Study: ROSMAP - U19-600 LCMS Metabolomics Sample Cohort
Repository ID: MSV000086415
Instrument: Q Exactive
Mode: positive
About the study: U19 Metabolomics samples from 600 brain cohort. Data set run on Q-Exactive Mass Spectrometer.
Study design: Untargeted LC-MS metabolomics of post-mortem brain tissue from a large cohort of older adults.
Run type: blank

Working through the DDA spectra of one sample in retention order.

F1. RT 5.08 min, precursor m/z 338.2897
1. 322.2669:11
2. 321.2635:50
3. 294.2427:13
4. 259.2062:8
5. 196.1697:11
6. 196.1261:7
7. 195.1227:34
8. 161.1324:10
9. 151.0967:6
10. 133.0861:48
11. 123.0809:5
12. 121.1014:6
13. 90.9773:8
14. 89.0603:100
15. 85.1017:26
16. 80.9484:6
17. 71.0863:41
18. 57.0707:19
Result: C17H40NO5+; most likely C17H36O5 as [M+NH4]+. No structure assigned. Class: Organooxygen compounds. Confidence 0.96.
Peak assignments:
m/z 57.0707 C4H9+
m/z 71.0863 C5H11+
m/z 85.1017 C6H13+
m/z 121.1014 C9H13+
m/z 123.0809 C8H11O+
m/z 151.0967 C6H15O4+
m/z 161.1324 C12H17+
m/z 195.1227 C8H19O5+
m/z 321.2635 C17H37O5+
Ranked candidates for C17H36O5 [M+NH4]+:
2-[2-[2-(2-nonoxyethoxy)ethoxy]ethoxy]ethanol, CCCCCCCCCOCCOCCOCCOCCO (10%)
2-[2-[2-[2-(6-methyloctoxy)ethoxy]ethoxy]ethoxy]ethanol, CCC(C)CCCCCOCCOCCOCCOCCO (5%)
2-[2-[2-[2-(7-methyloctoxy)ethoxy]ethoxy]ethoxy]ethanol, CC(C)CCCCCCOCCOCCOCCOCCO (3%)
something else (82%)

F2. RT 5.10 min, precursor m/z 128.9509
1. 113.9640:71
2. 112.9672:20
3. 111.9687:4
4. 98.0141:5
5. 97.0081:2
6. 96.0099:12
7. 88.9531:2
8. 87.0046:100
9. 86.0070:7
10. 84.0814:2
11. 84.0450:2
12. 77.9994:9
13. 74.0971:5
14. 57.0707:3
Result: Not annotated.

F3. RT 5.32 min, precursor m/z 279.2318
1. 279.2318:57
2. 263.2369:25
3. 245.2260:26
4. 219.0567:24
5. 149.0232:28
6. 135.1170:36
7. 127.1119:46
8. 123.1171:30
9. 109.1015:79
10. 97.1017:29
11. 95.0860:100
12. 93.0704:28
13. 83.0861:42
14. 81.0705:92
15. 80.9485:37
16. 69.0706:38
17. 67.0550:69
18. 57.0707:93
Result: Ion formula C18H31O2+; adduct and structure open. Class: Fatty Acyls. Confidence 1.00.
Peak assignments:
m/z 57.0707 C4H9+
m/z 67.0550 C5H7+
m/z 69.0706 C5H9+
m/z 81.0705 C6H9+
m/z 83.0861 C6H11+
m/z 93.0704 C7H9+
m/z 95.0860 C7H11+
m/z 97.1017 C7H13+
m/z 109.1015 C8H13+
m/z 123.1171 C9H15+
m/z 127.1119 C8H15O+
m/z 135.1170 C10H15+
m/z 279.2318 C18H31O2+ precursor

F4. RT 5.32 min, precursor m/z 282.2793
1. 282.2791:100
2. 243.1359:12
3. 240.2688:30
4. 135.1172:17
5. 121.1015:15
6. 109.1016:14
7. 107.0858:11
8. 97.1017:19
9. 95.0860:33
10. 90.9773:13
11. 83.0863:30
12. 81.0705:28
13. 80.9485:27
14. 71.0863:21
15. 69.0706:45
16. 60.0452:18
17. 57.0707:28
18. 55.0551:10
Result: Ion formula C18H36NO+; adduct and structure open. Confidence 1.00.
Peak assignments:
m/z 55.0551 C4H7+
m/z 57.0707 C4H9+
m/z 60.0452 C2H6NO+
m/z 69.0706 C5H9+
m/z 71.0863 C5H11+
m/z 81.0705 C6H9+
m/z 83.0863 C6H11+
m/z 95.0860 C7H11+
m/z 97.1017 C7H13+
m/z 107.0858 C8H11+
m/z 109.1016 C8H13+
m/z 121.1015 C9H13+
m/z 135.1172 C10H15+
m/z 240.2688 C16H34N+
m/z 282.2791 C18H36NO+ precursor
Ranked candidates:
CCCCCCC=CCCCCCCCCNC(C)=O as [M+H]+ (in silico) (8%)
N-[(2S,3R)-3-hydroxyhexadecan-2-yl]acetamide, CCCCCCCCCCCCCC(O)C(C)NC(C)=O as [M+H-H2O]+ (4%)
something else (88%)

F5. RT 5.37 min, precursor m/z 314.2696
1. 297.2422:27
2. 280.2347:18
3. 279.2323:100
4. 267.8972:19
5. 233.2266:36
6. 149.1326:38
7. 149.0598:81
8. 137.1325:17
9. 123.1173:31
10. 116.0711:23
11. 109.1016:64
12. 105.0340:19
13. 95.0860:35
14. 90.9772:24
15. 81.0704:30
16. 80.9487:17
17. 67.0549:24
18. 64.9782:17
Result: Ion formula C18H36NO3+; adduct and structure open. Confidence 0.99.
Peak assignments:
m/z 67.0549 C5H7+
m/z 81.0704 C6H9+
m/z 95.0860 C7H11+
m/z 105.0340 C7H5O+
m/z 109.1016 C8H13+
m/z 123.1173 C9H15+
m/z 137.1325 C10H17+
m/z 149.1326 C11H17+
m/z 233.2266 C17H29+
m/z 279.2323 C18H31O2+
m/z 297.2422 C18H33O3+

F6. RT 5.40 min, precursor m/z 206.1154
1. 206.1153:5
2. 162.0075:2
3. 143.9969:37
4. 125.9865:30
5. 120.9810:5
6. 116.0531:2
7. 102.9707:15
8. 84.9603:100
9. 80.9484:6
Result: Not annotated.

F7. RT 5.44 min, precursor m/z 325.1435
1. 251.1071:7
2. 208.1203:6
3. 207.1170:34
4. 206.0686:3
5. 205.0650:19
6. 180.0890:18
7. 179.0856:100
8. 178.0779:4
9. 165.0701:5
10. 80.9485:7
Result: C20H21O4+; most likely C20H20O4 as [M+H]+. No structure assigned. Confidence 0.97.
Peak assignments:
m/z 165.0701 C13H9+
m/z 179.0856 C14H11+
m/z 205.0650 C15H9O+
m/z 207.1170 C16H15+
m/z 251.1071 C17H15O2+
Ranked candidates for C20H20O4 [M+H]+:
ethyl 9-(2-ethoxy-2-oxoethyl)fluorene-9-carboxylate, CCOC(=O)CC1(C(=O)OCC)c2ccccc2-c2ccccc21 (30%)
CCOC(=O)C1(C(=O)OCC)Cc2ccccc2-c2ccccc21 (in silico) (8%)
diethyl 2-(9H-fluoren-9-yl)propanedioate, CCOC(=O)C(C(=O)OCC)C1c2ccccc2-c2ccccc21 (7%)
something else (55%)

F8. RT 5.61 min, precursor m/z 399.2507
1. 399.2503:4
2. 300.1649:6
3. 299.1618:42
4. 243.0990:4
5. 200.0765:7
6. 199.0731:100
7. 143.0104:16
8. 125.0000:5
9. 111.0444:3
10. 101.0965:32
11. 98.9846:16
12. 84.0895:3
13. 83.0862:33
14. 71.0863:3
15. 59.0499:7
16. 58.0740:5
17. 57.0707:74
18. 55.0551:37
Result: [M+H]+ of C18H39O7P: Tri(butoxyethyl)phosphate, CCCCOCCOP(=O)(OCCOCCCC)OCCOCCCC. Class: Organic phosphoric acids and derivatives. Confidence 0.97.
Peak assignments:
m/z 55.0551 C4H7+
m/z 57.0707 C4H9+ (piece *CCCC)
m/z 59.0499 C3H7O+
m/z 83.0862 C6H11+
m/z 98.9846 H4O4P+
m/z 101.0965 C6H13O+ (piece *CCOCCCC)
m/z 125.0000 C2H6O4P+
m/z 143.0104 C2H8O5P+
m/z 199.0731 C6H16O5P+
m/z 299.1618 C12H28O6P+ (piece *OP(=O)(OCCOCCCC)OCCOCCCC)
m/z 399.2503 C18H40O7P+ precursor
Ranked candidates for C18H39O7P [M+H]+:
Tri(butoxyethyl)phosphate, CCCCOCCOP(=O)(OCCOCCCC)OCCOCCCC (97%)
something else (3%)

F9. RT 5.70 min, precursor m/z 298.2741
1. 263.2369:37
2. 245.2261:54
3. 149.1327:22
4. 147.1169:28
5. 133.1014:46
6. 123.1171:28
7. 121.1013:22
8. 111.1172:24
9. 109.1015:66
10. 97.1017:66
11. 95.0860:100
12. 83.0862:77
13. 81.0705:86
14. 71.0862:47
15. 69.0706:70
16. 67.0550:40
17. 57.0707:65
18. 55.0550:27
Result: Ion formula C18H36NO2+; adduct and structure open. Confidence 1.00.
Peak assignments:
m/z 55.0550 C4H7+
m/z 57.0707 C4H9+
m/z 67.0550 C5H7+
m/z 69.0706 C5H9+
m/z 71.0862 C5H11+
m/z 81.0705 C6H9+
m/z 83.0862 C6H11+
m/z 95.0860 C7H11+
m/z 97.1017 C7H13+
m/z 109.1015 C8H13+
m/z 111.1172 C8H15+
m/z 121.1013 C9H13+
m/z 123.1171 C9H15+
m/z 133.1014 C10H13+
m/z 147.1169 C11H15+
m/z 149.1327 C11H17+
m/z 263.2369 C18H31O+

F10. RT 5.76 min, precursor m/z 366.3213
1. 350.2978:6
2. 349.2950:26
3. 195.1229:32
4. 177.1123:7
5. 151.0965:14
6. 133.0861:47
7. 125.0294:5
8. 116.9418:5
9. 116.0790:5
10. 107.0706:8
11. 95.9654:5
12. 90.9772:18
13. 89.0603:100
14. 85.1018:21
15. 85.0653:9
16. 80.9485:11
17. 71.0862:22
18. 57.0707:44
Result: C19H44NO5+; most likely C19H40O5 as [M+NH4]+. No structure assigned. Class: Organooxygen compounds. Confidence 0.97.
Peak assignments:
m/z 57.0707 C4H9+
m/z 71.0862 C5H11+
m/z 85.0653 C5H9O+
m/z 85.1018 C6H13+
m/z 107.0706 C4H11O3+
m/z 151.0965 C6H15O4+
m/z 195.1229 C8H19O5+
m/z 349.2950 C19H41O5+
Ranked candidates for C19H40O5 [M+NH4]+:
2-[2-[2-(2-undecoxyethoxy)ethoxy]ethoxy]ethanol, CCCCCCCCCCCOCCOCCOCCOCCO (50%)
2-[2-[2-[2-(9-methyldecoxy)ethoxy]ethoxy]ethoxy]ethanol, CC(C)CCCCCCCCOCCOCCOCCOCCO (4%)
something else (46%)

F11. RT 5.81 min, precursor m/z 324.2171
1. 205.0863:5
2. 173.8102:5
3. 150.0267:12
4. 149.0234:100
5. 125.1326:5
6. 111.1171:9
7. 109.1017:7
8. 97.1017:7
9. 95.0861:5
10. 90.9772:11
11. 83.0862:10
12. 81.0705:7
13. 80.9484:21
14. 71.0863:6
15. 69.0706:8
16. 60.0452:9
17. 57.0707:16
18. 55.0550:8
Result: C18H30NO4+; most likely C18H26O4 as [M+NH4]+. No structure assigned. Class: Benzene and substituted derivatives. Confidence 0.95.
Peak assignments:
m/z 55.0550 C4H7+
m/z 57.0707 C4H9+
m/z 69.0706 C5H9+
m/z 71.0863 C5H11+
m/z 81.0705 C6H9+
m/z 83.0862 C6H11+
m/z 95.0861 C7H11+
m/z 97.1017 C7H13+
m/z 109.1017 C8H13+
m/z 111.1171 C8H15+
m/z 125.1326 C9H17+
m/z 149.0234 C8H5O3+
Ranked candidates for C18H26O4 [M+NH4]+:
Dipentyl phthalate, CCCCCOC(=O)c1ccccc1C(=O)OCCCCC (14%)
Monoisodecyl phthalate, CC(C)CCCCCCCOC(=O)c1ccccc1C(=O)O (3%)
something else (83%)

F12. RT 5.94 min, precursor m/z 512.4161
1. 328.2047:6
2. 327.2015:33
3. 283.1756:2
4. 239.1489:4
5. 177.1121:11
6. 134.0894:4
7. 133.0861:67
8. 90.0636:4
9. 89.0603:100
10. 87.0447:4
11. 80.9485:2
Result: C26H58NO8+; most likely C26H54O8 as [M+NH4]+. No structure assigned. Class: Organooxygen compounds. Confidence 0.95.
Peak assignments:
m/z 89.0603 C4H9O2+
m/z 133.0861 C6H13O3+
m/z 177.1121 C8H17O4+
m/z 239.1489 C10H23O6+
m/z 327.2015 C14H31O8+
Ranked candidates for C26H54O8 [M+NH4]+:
Dodecylheptaglycol, CCCCCCCCCCCCOCCOCCOCCOCCOCCOCCOCCO (30%)
CCCCCCCCCCC(C)OCCOCCOCCOCCOCCOCCOCCO (in silico) (5%)
something else (65%)

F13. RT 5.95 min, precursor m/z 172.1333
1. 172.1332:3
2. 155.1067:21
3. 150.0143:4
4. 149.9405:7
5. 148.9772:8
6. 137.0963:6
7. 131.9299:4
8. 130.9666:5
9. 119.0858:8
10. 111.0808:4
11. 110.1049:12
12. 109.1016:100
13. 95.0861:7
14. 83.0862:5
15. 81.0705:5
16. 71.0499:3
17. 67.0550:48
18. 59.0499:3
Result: Ion formula C9H18NO2+; adduct and structure open. Confidence 1.00.
Peak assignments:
m/z 67.0550 C5H7+
m/z 81.0705 C6H9+
m/z 83.0862 C6H11+
m/z 95.0861 C7H11+
m/z 109.1016 C8H13+
m/z 111.0808 C7H11O+
m/z 119.0858 C9H11+
m/z 137.0963 C9H13O+
m/z 155.1067 C9H15O2+
m/z 172.1332 C9H18NO2+ precursor

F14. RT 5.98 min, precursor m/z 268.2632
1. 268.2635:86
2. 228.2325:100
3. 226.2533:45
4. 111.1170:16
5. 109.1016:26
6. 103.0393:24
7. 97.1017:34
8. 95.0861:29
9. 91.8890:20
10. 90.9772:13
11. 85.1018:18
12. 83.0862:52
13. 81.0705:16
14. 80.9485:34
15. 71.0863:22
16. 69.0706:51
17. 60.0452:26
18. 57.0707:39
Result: Ion formula C17H34NO+; adduct and structure open. Confidence 0.99.
Peak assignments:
m/z 57.0707 C4H9+
m/z 60.0452 C2H6NO+
m/z 69.0706 C5H9+
m/z 71.0863 C5H11+
m/z 81.0705 C6H9+
m/z 83.0862 C6H11+
m/z 85.1018 C6H13+
m/z 95.0861 C7H11+
m/z 97.1017 C7H13+
m/z 109.1016 C8H13+
m/z 111.1170 C8H15+
m/z 226.2533 C15H32N+
m/z 228.2325 C14H30NO+
m/z 268.2635 C17H34NO+ precursor

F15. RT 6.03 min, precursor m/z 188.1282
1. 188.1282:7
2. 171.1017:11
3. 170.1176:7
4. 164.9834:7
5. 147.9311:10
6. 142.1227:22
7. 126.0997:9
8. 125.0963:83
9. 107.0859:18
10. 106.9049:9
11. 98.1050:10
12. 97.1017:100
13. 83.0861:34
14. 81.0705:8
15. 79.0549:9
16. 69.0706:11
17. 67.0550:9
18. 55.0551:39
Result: Level 3: related to the [M+H]+ ion of Azelaic acid, O=C(O)CCCCCCCC(=O)O, with +HN -O (-0.9840 Da). (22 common, 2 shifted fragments) Likely C9H17NO3, observed as [M+H]+. Reads as O replaced by NH (such as acid to amide). The scaffold is a hypothesis.
Peak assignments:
m/z 55.0551 C4H7+
m/z 67.0550 C5H7+
m/z 69.0706 C5H9+
m/z 79.0549 C6H7+
m/z 81.0705 C6H9+
m/z 83.0861 C6H11+
m/z 97.1017 C7H13+
m/z 107.0859 C8H11+
m/z 125.0963 C8H13O+
m/z 142.1227 C8H16NO+
m/z 170.1176 C9H16NO2+
m/z 171.1017 C9H15O3+
m/z 188.1282 C9H18NO3+ precursor

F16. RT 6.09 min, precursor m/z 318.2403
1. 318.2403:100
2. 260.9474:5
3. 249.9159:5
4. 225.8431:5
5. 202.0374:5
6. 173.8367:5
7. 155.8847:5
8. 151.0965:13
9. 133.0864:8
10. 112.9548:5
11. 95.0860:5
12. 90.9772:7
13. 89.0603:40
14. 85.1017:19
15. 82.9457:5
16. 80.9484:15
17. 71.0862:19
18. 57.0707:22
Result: Ion formula C18H33NNaO2+; adduct and structure open. This ion alone may not settle the call. Confidence 0.98.
Peak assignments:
m/z 57.0707 C4H9+
m/z 71.0862 C5H11+
m/z 85.1017 C6H13+
m/z 95.0860 C7H11+
m/z 318.2403 C18H33NNaO2+ precursor

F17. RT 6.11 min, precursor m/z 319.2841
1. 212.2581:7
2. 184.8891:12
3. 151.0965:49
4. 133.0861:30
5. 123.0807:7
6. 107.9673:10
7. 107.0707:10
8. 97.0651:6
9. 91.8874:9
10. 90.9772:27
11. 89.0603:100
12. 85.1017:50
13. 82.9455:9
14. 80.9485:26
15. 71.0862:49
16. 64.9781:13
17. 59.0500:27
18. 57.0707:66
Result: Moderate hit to Triethylene Glycol Monododecyl Ether, C(O)COCCOCCOCCCCCCCCCCCC; C18H38O4 as [M+H]+. The formula is firmer than the structure. The spectrum does not place double bonds or branches.
Peak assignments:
m/z 57.0707 C4H9+
m/z 71.0862 C5H11+
m/z 85.1017 C6H13+
m/z 107.0707 C4H11O3+
m/z 151.0965 C6H15O4+

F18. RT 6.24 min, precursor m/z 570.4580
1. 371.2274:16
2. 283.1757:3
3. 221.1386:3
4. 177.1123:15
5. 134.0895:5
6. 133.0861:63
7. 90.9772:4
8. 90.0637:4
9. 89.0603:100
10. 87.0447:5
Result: C29H64NO9+; most likely C29H60O9 as [M+NH4]+. No structure assigned. Class: Organooxygen compounds. Confidence 0.96.
Peak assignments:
m/z 87.0447 C4H7O2+
m/z 89.0603 C4H9O2+
m/z 133.0861 C6H13O3+
m/z 177.1123 C8H17O4+
m/z 371.2274 C16H35O9+
Ranked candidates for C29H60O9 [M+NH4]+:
CCCCCCCCCCCC(C)OCCOCCOCCOCCOCCOCCOCCOCCO (26%)
CCCCCCCCCCCCCOCCOCCOCCOCCOCCOCCOCCOCCO (14%)
CCCCCCCCCCC(CC)OCCOCCOCCOCCOCCOCCOCCOCCO (in silico) (4%)
CCCCCCC(CCCCCC)OCCOCCOCCOCCOCCOCCOCCOCCO (in silico) (3%)
something else (53%)

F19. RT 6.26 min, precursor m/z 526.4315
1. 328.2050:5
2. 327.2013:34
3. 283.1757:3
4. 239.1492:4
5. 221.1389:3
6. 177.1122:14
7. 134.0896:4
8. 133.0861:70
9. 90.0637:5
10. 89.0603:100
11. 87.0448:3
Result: C27H60NO8+; most likely C27H56O8 as [M+NH4]+. No structure assigned. Class: Organooxygen compounds. Confidence 0.99.
Peak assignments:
m/z 239.1492 C10H23O6+
m/z 327.2013 C14H31O8+
Ranked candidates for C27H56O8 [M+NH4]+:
CCCCCCCCCCCCCOCCOCCOCCOCCOCCOCCOCCO (19%)
CCCCCCCCCCCC(C)OCCOCCOCCOCCOCCOCCOCCO (in silico) (10%)
something else (71%)

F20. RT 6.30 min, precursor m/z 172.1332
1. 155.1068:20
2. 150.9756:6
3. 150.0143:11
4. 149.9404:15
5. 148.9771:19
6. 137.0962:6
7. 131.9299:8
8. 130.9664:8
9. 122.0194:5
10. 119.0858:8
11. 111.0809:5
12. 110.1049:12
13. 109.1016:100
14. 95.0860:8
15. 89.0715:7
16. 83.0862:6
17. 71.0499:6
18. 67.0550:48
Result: C9H18NO2+; most likely C9H14O2 as [M+NH4]+. No structure assigned. Confidence 0.94.
Peak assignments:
m/z 67.0550 C5H7+
m/z 71.0499 C4H7O+
m/z 83.0862 C6H11+
m/z 95.0860 C7H11+
m/z 109.1016 C8H13+
m/z 111.0809 C7H11O+
m/z 119.0858 C9H11+
m/z 137.0962 C9H13O+
m/z 155.1068 C9H15O2+
